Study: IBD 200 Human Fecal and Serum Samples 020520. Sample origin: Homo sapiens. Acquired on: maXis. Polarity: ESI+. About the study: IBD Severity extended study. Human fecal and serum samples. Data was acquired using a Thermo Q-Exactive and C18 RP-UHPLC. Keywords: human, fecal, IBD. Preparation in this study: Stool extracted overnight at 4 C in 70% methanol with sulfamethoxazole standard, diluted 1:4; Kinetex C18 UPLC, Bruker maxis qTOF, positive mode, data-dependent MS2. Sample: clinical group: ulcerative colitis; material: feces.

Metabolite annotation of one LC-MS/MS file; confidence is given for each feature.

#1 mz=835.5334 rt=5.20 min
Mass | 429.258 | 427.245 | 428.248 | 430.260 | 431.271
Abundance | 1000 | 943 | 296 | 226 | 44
Ion formula C48H76NaO10+; adduct and structure open. Likely class: Steroids and steroid derivatives.

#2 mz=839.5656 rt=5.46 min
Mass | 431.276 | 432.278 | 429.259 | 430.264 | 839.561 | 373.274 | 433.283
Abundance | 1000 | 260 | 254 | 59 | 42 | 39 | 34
Ion formula C48H80NaO10+; adduct and structure open. Likely class: Steroids and steroid derivatives.

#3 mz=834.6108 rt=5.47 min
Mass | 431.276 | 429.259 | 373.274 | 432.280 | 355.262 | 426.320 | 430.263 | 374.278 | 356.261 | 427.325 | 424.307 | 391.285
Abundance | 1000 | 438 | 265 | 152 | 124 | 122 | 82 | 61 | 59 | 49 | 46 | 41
Ion formula C48H84NO10+; adduct and structure open. This ion alone may not settle the call.
Peaks:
  431.276 = C26H39O5+
  429.259 = C26H37O5+
  426.320 = C24H44NO5+
  355.262 = C24H35O2+

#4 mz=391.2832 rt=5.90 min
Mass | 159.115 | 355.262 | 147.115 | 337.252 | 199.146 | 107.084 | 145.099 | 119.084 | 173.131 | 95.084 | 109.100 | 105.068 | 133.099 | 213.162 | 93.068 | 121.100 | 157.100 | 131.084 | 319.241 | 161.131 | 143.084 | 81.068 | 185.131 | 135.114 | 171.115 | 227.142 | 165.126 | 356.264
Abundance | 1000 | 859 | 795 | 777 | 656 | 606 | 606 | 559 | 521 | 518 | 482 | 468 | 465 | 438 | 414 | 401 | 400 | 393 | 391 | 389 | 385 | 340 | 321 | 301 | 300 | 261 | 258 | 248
Ion formula C24H39O4+; adduct and structure open. May be an in-source fragment.
Peaks:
  355.262 = C24H35O2+ (2 H2O lost)
  337.252 = C24H33O+ (3 H2O lost)
  319.241 = C24H31+ (H8O4 lost)
  213.162 = C16H21+
  199.146 = C15H19+
  185.131 = C14H17+
  173.131 = C13H17+
  171.115 = C13H15+
  165.126 = C11H17O+
  161.131 = C12H17+
  159.115 = C12H15+
  157.100 = C12H13+
  147.115 = C11H15+
  145.099 = C11H13+
  143.084 = C11H11+
  135.114 = C10H15+
  133.099 = C10H13+
  131.084 = C10H11+
  121.100 = C9H13+
  119.084 = C9H11+
  109.100 = C8H13+
  107.084 = C8H11+
  105.068 = C8H9+
  95.084 = C7H11+
  93.068 = C7H9+
  81.068 = C6H9+

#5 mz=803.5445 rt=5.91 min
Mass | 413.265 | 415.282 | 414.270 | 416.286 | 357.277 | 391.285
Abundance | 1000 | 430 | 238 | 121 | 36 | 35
Ion formula C48H76NaO8+; adduct and structure open.

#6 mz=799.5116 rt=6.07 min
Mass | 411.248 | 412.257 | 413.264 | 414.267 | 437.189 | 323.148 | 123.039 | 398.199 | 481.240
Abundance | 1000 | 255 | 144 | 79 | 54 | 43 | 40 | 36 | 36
Ion formula C48H72NaO8+; adduct and structure open.
Peaks:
  323.148 = C17H23O6+

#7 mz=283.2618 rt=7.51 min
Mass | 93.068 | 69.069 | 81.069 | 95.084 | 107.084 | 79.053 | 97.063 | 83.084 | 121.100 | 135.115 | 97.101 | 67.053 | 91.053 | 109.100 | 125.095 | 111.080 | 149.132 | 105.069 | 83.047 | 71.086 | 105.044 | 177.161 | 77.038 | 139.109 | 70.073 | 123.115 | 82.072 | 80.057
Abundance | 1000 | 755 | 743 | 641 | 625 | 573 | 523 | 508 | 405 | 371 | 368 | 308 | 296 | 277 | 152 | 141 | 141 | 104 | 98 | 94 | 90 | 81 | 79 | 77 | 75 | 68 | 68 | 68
Ion formula C18H35O2+; adduct and structure open.
Peaks:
  149.132 = C11H17+
  139.109 = C9H15O+
  135.115 = C10H15+
  125.095 = C8H13O+
  123.115 = C9H15+
  121.100 = C9H13+
  111.080 = C7H11O+
  109.100 = C8H13+
  107.084 = C8H11+
  105.069 = C8H9+
  97.101 = C7H13+
  97.063 = C6H9O+
  95.084 = C7H11+
  93.068 = C7H9+
  91.053 = C7H7+
  83.084 = C6H11+
  83.047 = C5H7O+
  81.069 = C6H9+
  79.053 = C6H7+
  77.038 = C6H5+
  71.086 = C5H11+
  69.069 = C5H9+
  67.053 = C5H7+
